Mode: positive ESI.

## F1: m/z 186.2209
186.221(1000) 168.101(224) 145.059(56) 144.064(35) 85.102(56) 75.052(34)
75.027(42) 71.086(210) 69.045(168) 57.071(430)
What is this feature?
The ion is C12H28N+. (p = 1.00). Retention time: 688 s.
Assigned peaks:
  57.071 C4H9+
  71.086 C5H11+
  85.102 C6H13+
  186.221 precursor

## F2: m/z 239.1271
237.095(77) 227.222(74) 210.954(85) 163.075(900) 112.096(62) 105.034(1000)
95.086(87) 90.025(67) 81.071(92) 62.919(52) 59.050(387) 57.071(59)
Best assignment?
Ion C13H19O4+, likely [M+H]+ of C13H18O4; structure open. (p = 0.96). Retention time: 694 s.
Assigned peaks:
  57.071 C4H9+
  59.050 C3H7O+
  81.071 C6H9+
  95.086 C7H11+
  105.034 C7H5O+
  163.075 C10H11O2+ (loss of C3H8O2)
Chance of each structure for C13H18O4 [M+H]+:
  2-[2-(2-methoxyethoxy)ethoxy]-1-phenylethanone, COCCOCCOCC(=O)c1ccccc1: 14%
  1-(2-hydroxypropoxy)propan-2-yl benzoate, CC(O)COCC(C)OC(=O)c1ccccc1: 9%
  something else: 77%

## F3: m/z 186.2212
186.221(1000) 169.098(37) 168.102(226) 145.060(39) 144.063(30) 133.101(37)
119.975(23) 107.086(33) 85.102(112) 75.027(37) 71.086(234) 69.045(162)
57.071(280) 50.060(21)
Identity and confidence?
The ion is C12H28N+. Likely class: Organonitrogen compounds. (p = 1.00). Retention time: 709 s.
Assigned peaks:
  57.071 C4H9+
  71.086 C5H11+
  85.102 C6H13+
  186.221 precursor

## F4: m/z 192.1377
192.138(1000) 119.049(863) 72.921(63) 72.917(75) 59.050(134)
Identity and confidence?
The ion is C12H18NO+. Likely class: Benzene and substituted derivatives. (p = 1.00). Retention time: 713 s.
Assigned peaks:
  59.050 C3H7O+
  119.049 C8H7O+ (loss of C4H11N)
  192.138 precursor

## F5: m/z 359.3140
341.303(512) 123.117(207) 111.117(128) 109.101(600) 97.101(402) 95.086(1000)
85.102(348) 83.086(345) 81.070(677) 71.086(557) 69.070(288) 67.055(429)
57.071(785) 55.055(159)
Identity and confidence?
Lipid MG 18:0 (C21H42O4, [M+H]+), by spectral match. The spectrum gives chain length, not branching or attachment site. Retention time: 738 s.
Assigned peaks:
  55.055 C4H7+
  57.071 C4H9+
  67.055 C5H7+
  69.070 C5H9+
  71.086 C5H11+
  81.070 C6H9+
  83.086 C6H11+
  85.102 C6H13+
  95.086 C7H11+
  97.101 C7H13+
  109.101 C8H13+
  111.117 C8H15+
  123.117 C9H15+

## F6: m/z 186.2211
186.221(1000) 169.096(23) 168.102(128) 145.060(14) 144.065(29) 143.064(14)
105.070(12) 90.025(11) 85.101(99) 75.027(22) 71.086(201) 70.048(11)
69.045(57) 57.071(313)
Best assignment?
The ion is C12H28N+. Likely class: Organonitrogen compounds. (p = 1.00). Retention time: 741 s.
Assigned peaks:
  57.071 C4H9+
  71.086 C5H11+
  85.101 C6H13+
  186.221 precursor

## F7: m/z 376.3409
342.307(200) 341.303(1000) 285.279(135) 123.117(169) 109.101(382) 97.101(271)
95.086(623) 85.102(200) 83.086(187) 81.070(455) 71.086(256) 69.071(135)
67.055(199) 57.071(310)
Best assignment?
[M+NH4]+ of C21H42O4. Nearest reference: MG 18:0; the fit is partial. Retention time: 741 s.
Assigned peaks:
  71.086 C5H11+
  81.070 C6H9+
  83.086 C6H11+
  85.102 C6H13+
  95.086 C7H11+
  97.101 C7H13+
  109.101 C8H13+
  123.117 C9H15+
  285.279 C18H37O2+ (loss of C3H9NO2)
  341.303 C21H41O3+ (loss of H2O + NH3)

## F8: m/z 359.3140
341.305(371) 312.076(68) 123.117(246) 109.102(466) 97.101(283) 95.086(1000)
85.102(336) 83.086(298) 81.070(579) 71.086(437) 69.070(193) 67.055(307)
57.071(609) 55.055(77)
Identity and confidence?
MG 18:0, C21H42O4, [M+H]+ (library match). Class: monoacylglycerol. Retention time: 749 s.
Assigned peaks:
  55.055 C4H7+
  57.071 C4H9+
  67.055 C5H7+
  69.070 C5H9+
  71.086 C5H11+
  81.070 C6H9+
  83.086 C6H11+
  85.102 C6H13+
  95.086 C7H11+
  97.101 C7H13+
  109.102 C8H13+
  123.117 C9H15+
  341.305 C21H41O3+ (loss of H2O)

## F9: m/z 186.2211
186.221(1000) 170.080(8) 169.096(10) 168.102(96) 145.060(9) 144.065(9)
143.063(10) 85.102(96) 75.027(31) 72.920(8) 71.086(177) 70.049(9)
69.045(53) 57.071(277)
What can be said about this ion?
The ion is C12H28N+. Likely class: Organonitrogen compounds. (p = 1.00). Retention time: 751 s.
Assigned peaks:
  57.071 C4H9+
  71.086 C5H11+
  85.102 C6H13+
  186.221 precursor

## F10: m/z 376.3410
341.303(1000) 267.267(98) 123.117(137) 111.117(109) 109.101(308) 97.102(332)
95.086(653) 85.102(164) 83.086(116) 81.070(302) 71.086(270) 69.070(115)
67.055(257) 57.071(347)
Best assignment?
[M+NH4]+ of C21H42O4. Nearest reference: MG 18:0; the fit is partial. The spectrum gives chain length, not branching or attachment site. Retention time: 752 s.
Assigned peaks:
  71.086 C5H11+
  81.070 C6H9+
  83.086 C6H11+
  85.102 C6H13+
  95.086 C7H11+
  97.102 C7H13+
  109.101 C8H13+
  111.117 C8H15+
  123.117 C9H15+
  267.267 C18H35O+
  341.303 C21H41O3+ (loss of H2O + NH3)

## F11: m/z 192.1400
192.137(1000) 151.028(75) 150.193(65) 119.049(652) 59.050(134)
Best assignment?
The ion is C12H18NO+. (p = 0.91). Retention time: 770 s.
Assigned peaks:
  59.050 C3H7O+
  119.049 C8H7O+ (loss of C4H11N)
  192.137 precursor

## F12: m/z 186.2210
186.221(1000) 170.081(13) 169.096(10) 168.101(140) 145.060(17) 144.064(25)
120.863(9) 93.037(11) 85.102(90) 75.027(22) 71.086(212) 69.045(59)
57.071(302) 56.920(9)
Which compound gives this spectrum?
The ion is C12H28N+. Likely class: Organonitrogen compounds. (p = 1.00). Retention time: 773 s.
Assigned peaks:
  57.071 C4H9+
  71.086 C5H11+
  85.102 C6H13+
  186.221 precursor

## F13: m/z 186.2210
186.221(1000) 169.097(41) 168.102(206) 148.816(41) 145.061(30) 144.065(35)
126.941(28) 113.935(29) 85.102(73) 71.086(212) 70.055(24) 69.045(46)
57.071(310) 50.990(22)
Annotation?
The ion is C12H28N+. Likely class: Organonitrogen compounds. (p = 1.00). Retention time: 784 s.
Assigned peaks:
  57.071 C4H9+
  71.086 C5H11+
  85.102 C6H13+
  186.221 precursor

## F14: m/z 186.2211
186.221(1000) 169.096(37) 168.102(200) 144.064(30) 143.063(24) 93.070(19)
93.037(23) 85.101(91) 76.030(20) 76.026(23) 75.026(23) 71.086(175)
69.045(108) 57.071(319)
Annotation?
The ion is C12H28N+. Likely class: Organonitrogen compounds. (p = 1.00). Retention time: 794 s.
Assigned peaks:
  57.071 C4H9+
  71.086 C5H11+
  85.101 C6H13+
  186.221 precursor

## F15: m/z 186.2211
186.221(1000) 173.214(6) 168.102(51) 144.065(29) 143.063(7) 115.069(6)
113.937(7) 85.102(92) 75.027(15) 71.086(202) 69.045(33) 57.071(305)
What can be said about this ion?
The ion is C12H28N+. Likely class: Organonitrogen compounds. (p = 1.00). Retention time: 805 s.
Assigned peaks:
  57.071 C4H9+
  71.086 C5H11+
  85.102 C6H13+
  186.221 precursor

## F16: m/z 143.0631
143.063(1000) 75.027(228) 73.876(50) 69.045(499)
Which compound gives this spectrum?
Ion C6H11N2S+, likely [M+H]+ of C6H10N2S; structure open. (p = 0.90). Retention time: 810 s.
Assigned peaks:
  69.045 C3H5N2+ (loss of C3H6S)
  75.027 C3H7S+ (loss of C3H4N2)
  143.063 precursor

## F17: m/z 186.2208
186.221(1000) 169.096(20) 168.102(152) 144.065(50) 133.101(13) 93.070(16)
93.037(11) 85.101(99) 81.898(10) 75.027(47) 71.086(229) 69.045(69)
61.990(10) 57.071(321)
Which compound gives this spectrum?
The ion is C12H28N+. Likely class: Organonitrogen compounds. (p = 1.00). Retention time: 816 s.
Assigned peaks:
  57.071 C4H9+
  71.086 C5H11+
  85.101 C6H13+
  186.221 precursor

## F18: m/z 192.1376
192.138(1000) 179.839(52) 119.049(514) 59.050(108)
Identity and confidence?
The ion is C12H18NO+. (p = 1.00). Retention time: 816 s.
Assigned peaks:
  59.050 C3H7O+
  119.049 C8H7O+ (loss of C4H11N)
  192.138 precursor

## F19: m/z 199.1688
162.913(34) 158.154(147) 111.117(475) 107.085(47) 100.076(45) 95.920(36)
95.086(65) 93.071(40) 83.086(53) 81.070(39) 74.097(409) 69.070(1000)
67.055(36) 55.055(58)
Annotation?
Ion C12H23O2+, likely [M+H]+ of C12H22O2; structure open. (p = 0.95). Retention time: 832 s.
Assigned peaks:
  55.055 C4H7+
  69.070 C5H9+
  83.086 C6H11+
  95.086 C7H11+
  107.085 C8H11+ (loss of C4H12O2)
  111.117 C8H15+ (loss of C4H8O2)

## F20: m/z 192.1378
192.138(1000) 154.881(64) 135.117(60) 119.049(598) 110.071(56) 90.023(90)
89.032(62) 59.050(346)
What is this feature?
The ion is C12H18NO+. (p = 1.00). Retention time: 832 s.
Assigned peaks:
  59.050 C3H7O+
  119.049 C8H7O+ (loss of C4H11N)
  135.117 C10H15+ (loss of C2H3NO)
  192.138 precursor

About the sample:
Listed for the study as a whole: Bacteria, Fungi
Acquired on: Q Exactive Plus
Preparation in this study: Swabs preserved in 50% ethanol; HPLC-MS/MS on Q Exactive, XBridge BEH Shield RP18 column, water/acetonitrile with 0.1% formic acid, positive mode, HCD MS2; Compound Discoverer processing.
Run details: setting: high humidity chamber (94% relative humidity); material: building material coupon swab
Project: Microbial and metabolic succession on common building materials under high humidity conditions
Keywords: metabolomics, built environment
MassIVE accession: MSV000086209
